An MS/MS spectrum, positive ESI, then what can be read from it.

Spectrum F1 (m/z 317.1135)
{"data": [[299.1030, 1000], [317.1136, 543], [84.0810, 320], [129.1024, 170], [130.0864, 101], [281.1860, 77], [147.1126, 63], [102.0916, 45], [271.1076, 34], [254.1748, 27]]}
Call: Peaks explained: 299.1030 C16H15N2O4+, 130.0864 C6H12NO2+, 84.0810 C5H10N+. Best ion formula, uncertain: C16H17N2O5+. Elutes at 3.8 min.

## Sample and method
Source given for the study: environmental samples
Mass spectrometer: Q Exactive
Method: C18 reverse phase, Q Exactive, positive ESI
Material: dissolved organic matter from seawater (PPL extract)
Extract: solid phase extraction (PPL), methanol
Project: Lab ETNP 2017 and 2018
